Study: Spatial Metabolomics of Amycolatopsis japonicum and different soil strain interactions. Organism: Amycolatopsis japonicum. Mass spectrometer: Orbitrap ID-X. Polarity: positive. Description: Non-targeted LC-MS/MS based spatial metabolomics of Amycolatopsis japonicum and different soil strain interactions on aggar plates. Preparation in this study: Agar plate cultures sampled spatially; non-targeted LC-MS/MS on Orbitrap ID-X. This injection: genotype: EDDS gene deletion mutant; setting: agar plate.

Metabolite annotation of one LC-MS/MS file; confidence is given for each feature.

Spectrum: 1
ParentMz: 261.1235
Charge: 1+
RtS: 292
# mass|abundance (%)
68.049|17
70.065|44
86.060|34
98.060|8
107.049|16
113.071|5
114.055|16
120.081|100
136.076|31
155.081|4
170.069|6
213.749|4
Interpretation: The ion is C14H17N2O3+. Estimated probability 1.00.
Peak formulas, by exact mass: 68.049 C4H6N+; 70.065 C4H8N+; 86.060 C4H8NO+; 98.060 C5H8NO+; 107.049 C7H7O+; 113.071 C5H9N2O+; 114.055 C5H8NO2+; 120.081 C8H10N+; 136.076 C8H10NO+; 155.081 C7H11N2O2+

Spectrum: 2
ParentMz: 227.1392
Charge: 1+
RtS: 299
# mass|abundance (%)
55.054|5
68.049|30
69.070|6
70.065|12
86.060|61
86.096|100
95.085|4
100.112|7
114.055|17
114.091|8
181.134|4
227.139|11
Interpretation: [M+H]+ of C11H18N2O3. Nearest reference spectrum cyclo(L-Leu-L-4-Hyp), CC(C)CC1NC(=O)C2CC(O)CN2C1=O; the fit is partial, so an isomer is as likely.
Peak formulas, by exact mass: 68.049 C4H6N+; 86.060 C4H8NO+; 86.096 C5H12N+; 114.055 C5H8NO2+; 114.091 C6H12NO+; 181.134 C10H17N2O+; 227.139 C11H19N2O3+ precursor

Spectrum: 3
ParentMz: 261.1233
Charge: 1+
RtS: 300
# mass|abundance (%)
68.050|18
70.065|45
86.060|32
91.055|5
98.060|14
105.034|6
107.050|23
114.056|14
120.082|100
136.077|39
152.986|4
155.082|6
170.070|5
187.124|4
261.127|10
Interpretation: C14H17N2O3+; most likely C14H16N2O3 as [M+H]+. No structure assigned. Estimated probability 0.94.
Possible structures for C14H16N2O3 [M+H]+ (probability): cyclo(Phe-4-Hyp), O=C1C(Cc2ccccc2)N=C(O)C2CC(O)CN12 0.30; cyclo(tyrosyl-prolyl), O=C1NC(Cc2ccc(O)cc2)C(=O)N2CCCC12 0.27; cyclo(-L-Phe-D-6-Hyp), O=C1C(Cc2ccccc2)N=C(O)C2(O)CCCN12 0.09; O=C1NC(Cc2ccccc2)C(=O)N2CCC(O)C12 0.03; none of these 0.31
Peak formulas, by exact mass: 68.050 C4H6N+; 70.065 C4H8N+; 86.060 C4H8NO+; 91.055 C7H7+; 98.060 C5H8NO+; 105.034 C7H5O+; 107.050 C7H7O+; 114.056 C5H8NO2+; 120.082 C8H10N+; 155.082 C7H11N2O2+; 187.124 C12H15N2+

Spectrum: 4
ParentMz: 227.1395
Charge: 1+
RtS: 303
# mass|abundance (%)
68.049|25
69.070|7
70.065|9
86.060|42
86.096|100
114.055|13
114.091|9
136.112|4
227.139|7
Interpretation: Formula C11H18N2O3, ion [M+H]+. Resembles cyclo(L-Leu-L-4-Hyp) (CC(C)CC1NC(=O)C2CC(O)CN2C1=O) but not peak for peak; possibly an isomer.
Peak formulas, by exact mass: 68.049 C4H6N+; 86.060 C4H8NO+; 86.096 C5H12N+; 114.055 C5H8NO2+; 114.091 C6H12NO+; 136.112 C9H14N+; 227.139 C11H19N2O3+ precursor

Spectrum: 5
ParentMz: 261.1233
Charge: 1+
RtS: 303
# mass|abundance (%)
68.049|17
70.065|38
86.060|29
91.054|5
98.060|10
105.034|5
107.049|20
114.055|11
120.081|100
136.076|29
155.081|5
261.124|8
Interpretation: The ion is C14H17N2O3+. Estimated probability 1.00.
Peak formulas, by exact mass: 68.049 C4H6N+; 70.065 C4H8N+; 86.060 C4H8NO+; 91.054 C7H7+; 98.060 C5H8NO+; 105.034 C7H5O+; 107.049 C7H7O+; 114.055 C5H8NO2+; 120.081 C8H10N+; 136.076 C8H10NO+; 155.081 C7H11N2O2+; 261.124 C14H17N2O3+ precursor

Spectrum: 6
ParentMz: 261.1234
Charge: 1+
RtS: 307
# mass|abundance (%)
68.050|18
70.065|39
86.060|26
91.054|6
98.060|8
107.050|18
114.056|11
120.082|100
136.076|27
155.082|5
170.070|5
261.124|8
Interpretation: C14H17N2O3+; most likely C14H16N2O3 as [M+H]+. No structure assigned. Estimated probability 0.94.
Possible structures for C14H16N2O3 [M+H]+ (probability): cyclo(Phe-4-Hyp), O=C1C(Cc2ccccc2)N=C(O)C2CC(O)CN12 0.30; cyclo(tyrosyl-prolyl), O=C1NC(Cc2ccc(O)cc2)C(=O)N2CCCC12 0.27; cyclo(-L-Phe-D-6-Hyp), O=C1C(Cc2ccccc2)N=C(O)C2(O)CCCN12 0.09; O=C1NC(Cc2ccccc2)C(=O)N2CCC(O)C12 0.03; none of these 0.31
Peak formulas, by exact mass: 68.050 C4H6N+; 70.065 C4H8N+; 86.060 C4H8NO+; 91.054 C7H7+; 98.060 C5H8NO+; 107.050 C7H7O+; 114.056 C5H8NO2+; 120.082 C8H10N+; 136.076 C8H10NO+; 155.082 C7H11N2O2+; 261.124 C14H17N2O3+ precursor

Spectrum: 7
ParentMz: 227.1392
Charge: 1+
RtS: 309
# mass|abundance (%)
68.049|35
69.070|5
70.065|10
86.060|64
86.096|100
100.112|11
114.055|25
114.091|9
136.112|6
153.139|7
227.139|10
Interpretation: Tentative: cyclo(L-Leu-L-4-Hyp) (C11H18N2O3, [M+H]+), CC(C)CC1NC(=O)C2CC(O)CN2C1=O, or a close isomer.
Peak formulas, by exact mass: 68.049 C4H6N+; 86.060 C4H8NO+; 86.096 C5H12N+; 114.055 C5H8NO2+; 114.091 C6H12NO+; 136.112 C9H14N+; 153.139 C9H17N2+; 227.139 C11H19N2O3+ precursor

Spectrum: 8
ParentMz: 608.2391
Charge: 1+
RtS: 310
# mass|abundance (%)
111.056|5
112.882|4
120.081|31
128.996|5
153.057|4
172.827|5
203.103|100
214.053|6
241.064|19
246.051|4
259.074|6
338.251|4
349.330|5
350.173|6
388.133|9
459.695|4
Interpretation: No annotation.

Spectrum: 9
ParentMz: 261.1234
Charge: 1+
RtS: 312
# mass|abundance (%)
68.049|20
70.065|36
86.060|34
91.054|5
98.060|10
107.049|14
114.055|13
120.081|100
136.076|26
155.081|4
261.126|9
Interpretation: C14H17N2O3+; most likely C14H16N2O3 as [M+H]+. No structure assigned. Class: Carboxylic acids and derivatives. Estimated probability 0.94.
Possible structures for C14H16N2O3 [M+H]+ (probability): cyclo(Phe-4-Hyp), O=C1C(Cc2ccccc2)N=C(O)C2CC(O)CN12 0.30; cyclo(tyrosyl-prolyl), O=C1NC(Cc2ccc(O)cc2)C(=O)N2CCCC12 0.27; cyclo(-L-Phe-D-6-Hyp), O=C1C(Cc2ccccc2)N=C(O)C2(O)CCCN12 0.09; O=C1NC(Cc2ccccc2)C(=O)N2CCC(O)C12 0.03; none of these 0.31
Peak formulas, by exact mass: 68.049 C4H6N+; 70.065 C4H8N+; 86.060 C4H8NO+; 91.054 C7H7+; 98.060 C5H8NO+; 107.049 C7H7O+; 114.055 C5H8NO2+; 120.081 C8H10N+; 136.076 C8H10NO+; 155.081 C7H11N2O2+; 261.126 C14H17N2O3+ precursor

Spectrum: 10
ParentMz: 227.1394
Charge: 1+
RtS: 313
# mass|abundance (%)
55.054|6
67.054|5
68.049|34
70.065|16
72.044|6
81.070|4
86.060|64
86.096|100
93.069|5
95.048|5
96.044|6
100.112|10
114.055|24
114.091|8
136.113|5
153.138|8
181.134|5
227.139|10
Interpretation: [M+H]+ of C11H18N2O3. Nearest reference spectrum cyclo(L-Leu-L-4-Hyp), CC(C)CC1NC(=O)C2CC(O)CN2C1=O; the fit is partial, so an isomer is as likely.
Peak formulas, by exact mass: 68.049 C4H6N+; 86.060 C4H8NO+; 86.096 C5H12N+; 114.055 C5H8NO2+; 114.091 C6H12NO+; 136.113 C9H14N+; 153.138 C9H17N2+; 181.134 C10H17N2O+; 227.139 C11H19N2O3+ precursor

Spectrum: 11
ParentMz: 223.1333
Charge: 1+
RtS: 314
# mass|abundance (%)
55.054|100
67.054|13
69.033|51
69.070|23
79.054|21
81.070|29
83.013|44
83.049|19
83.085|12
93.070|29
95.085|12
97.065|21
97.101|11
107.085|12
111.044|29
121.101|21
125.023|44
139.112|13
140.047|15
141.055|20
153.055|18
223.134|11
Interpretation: The ion is C13H19O3+. Estimated probability 1.00.
Peak formulas, by exact mass: 55.054 C4H7+; 67.054 C5H7+; 69.033 C4H5O+; 69.070 C5H9+; 79.054 C6H7+; 81.070 C6H9+; 83.013 C4H3O2+; 83.049 C5H7O+; 83.085 C6H11+; 93.070 C7H9+; 95.085 C7H11+; 97.065 C6H9O+; 97.101 C7H13+; 107.085 C8H11+; 111.044 C6H7O2+; 121.101 C9H13+; 125.023 C6H5O3+; 139.112 C9H15O+; 140.047 C7H8O3+•; 141.055 C7H9O3+; 153.055 C8H9O3+; 223.134 C13H19O3+ precursor

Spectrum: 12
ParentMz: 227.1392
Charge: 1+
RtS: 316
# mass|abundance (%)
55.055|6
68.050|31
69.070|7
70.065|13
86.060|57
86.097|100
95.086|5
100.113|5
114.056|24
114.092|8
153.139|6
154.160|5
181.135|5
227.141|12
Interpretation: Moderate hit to cyclo(L-Leu-L-4-Hyp), C(C)(C)CC1NC(=O)C2CC(O)CN2C1=O; C11H18N2O3 as [M+H]+. The formula is firmer than the structure.
Peak formulas, by exact mass: 68.050 C4H6N+; 69.070 C5H9+; 70.065 C4H8N+; 86.060 C4H8NO+; 86.097 C5H12N+; 114.056 C5H8NO2+; 114.092 C6H12NO+; 153.139 C9H17N2+; 227.141 C11H19N2O3+ precursor

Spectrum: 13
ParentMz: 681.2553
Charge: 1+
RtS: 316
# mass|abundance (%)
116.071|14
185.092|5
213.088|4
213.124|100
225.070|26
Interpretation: Unassigned.

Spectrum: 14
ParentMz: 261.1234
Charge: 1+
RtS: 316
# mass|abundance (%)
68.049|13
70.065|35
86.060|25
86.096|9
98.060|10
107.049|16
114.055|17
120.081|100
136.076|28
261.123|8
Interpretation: The ion is C14H17N2O3+. Estimated probability 1.00.
Peak formulas, by exact mass: 68.049 C4H6N+; 70.065 C4H8N+; 86.060 C4H8NO+; 86.096 C5H12N+; 98.060 C5H8NO+; 107.049 C7H7O+; 114.055 C5H8NO2+; 120.081 C8H10N+; 136.076 C8H10NO+; 261.123 C14H17N2O3+ precursor

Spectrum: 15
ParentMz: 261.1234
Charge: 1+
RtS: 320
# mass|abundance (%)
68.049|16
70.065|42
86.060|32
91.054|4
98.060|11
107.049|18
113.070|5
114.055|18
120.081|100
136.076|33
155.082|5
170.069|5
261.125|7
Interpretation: The ion is C14H17N2O3+. Estimated probability 1.00.
Peak formulas, by exact mass: 68.049 C4H6N+; 70.065 C4H8N+; 86.060 C4H8NO+; 91.054 C7H7+; 98.060 C5H8NO+; 107.049 C7H7O+; 113.070 C5H9N2O+; 114.055 C5H8NO2+; 120.081 C8H10N+; 136.076 C8H10NO+; 155.082 C7H11N2O2+; 261.125 C14H17N2O3+ precursor

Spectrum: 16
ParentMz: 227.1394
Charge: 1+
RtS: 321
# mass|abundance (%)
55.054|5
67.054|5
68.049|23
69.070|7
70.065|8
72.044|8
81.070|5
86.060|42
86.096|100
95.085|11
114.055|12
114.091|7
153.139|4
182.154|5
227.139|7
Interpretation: C11H18N2O3, [M+H]+: cyclo(L-Leu-L-4-Hyp) or an isomer (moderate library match). CC(C)CC1NC(=O)C2CC(O)CN2C1=O.
Peak formulas, by exact mass: 67.054 C5H7+; 68.049 C4H6N+; 69.070 C5H9+; 70.065 C4H8N+; 72.044 C3H6NO+; 81.070 C6H9+; 86.060 C4H8NO+; 86.096 C5H12N+; 114.055 C5H8NO2+; 114.091 C6H12NO+; 153.139 C9H17N2+; 227.139 C11H19N2O3+ precursor

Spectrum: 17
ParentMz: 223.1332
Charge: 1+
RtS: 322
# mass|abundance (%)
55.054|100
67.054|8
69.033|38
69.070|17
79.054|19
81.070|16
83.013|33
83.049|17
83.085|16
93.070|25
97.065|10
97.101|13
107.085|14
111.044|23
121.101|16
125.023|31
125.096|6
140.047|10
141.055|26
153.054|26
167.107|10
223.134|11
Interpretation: The ion is C13H19O3+. Estimated probability 1.00.
Peak formulas, by exact mass: 55.054 C4H7+; 67.054 C5H7+; 69.033 C4H5O+; 69.070 C5H9+; 79.054 C6H7+; 81.070 C6H9+; 83.013 C4H3O2+; 83.049 C5H7O+; 83.085 C6H11+; 93.070 C7H9+; 97.065 C6H9O+; 97.101 C7H13+; 107.085 C8H11+; 111.044 C6H7O2+; 121.101 C9H13+; 125.023 C6H5O3+; 125.096 C8H13O+; 140.047 C7H8O3+•; 141.055 C7H9O3+; 153.054 C8H9O3+; 167.107 C10H15O2+; 223.134 C13H19O3+ precursor

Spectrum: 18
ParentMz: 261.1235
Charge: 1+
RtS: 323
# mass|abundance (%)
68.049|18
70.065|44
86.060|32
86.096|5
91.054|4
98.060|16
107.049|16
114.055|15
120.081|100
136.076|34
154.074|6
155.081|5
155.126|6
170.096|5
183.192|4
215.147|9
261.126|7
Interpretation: The ion is C14H17N2O3+. Estimated probability 1.00.
Peak formulas, by exact mass: 68.049 C4H6N+; 70.065 C4H8N+; 86.060 C4H8NO+; 86.096 C5H12N+; 91.054 C7H7+; 98.060 C5H8NO+; 107.049 C7H7O+; 114.055 C5H8NO2+; 120.081 C8H10N+; 136.076 C8H10NO+; 155.081 C7H11N2O2+; 170.096 C12H12N+; 261.126 C14H17N2O3+ precursor

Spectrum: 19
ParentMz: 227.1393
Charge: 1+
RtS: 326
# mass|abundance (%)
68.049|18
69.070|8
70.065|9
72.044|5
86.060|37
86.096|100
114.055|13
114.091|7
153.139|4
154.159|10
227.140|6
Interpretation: Tentative: cyclo(L-Leu-L-4-Hyp) (C11H18N2O3, [M+H]+), CC(C)CC1NC(=O)C2CC(O)CN2C1=O, or a close isomer.
Peak formulas, by exact mass: 68.049 C4H6N+; 86.060 C4H8NO+; 86.096 C5H12N+; 114.055 C5H8NO2+; 114.091 C6H12NO+; 153.139 C9H17N2+; 227.140 C11H19N2O3+ precursor

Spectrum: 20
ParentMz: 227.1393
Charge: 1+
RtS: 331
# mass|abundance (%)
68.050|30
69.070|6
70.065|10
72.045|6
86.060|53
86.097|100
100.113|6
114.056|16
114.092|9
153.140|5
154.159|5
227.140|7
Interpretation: Formula C11H18N2O3, ion [M+H]+. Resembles cyclo(L-Leu-L-4-Hyp) (CC(C)CC1NC(=O)C2CC(O)CN2C1=O) but not peak for peak; possibly an isomer.
Peak formulas, by exact mass: 68.050 C4H6N+; 86.060 C4H8NO+; 86.097 C5H12N+; 114.056 C5H8NO2+; 114.092 C6H12NO+; 227.140 C11H19N2O3+ precursor
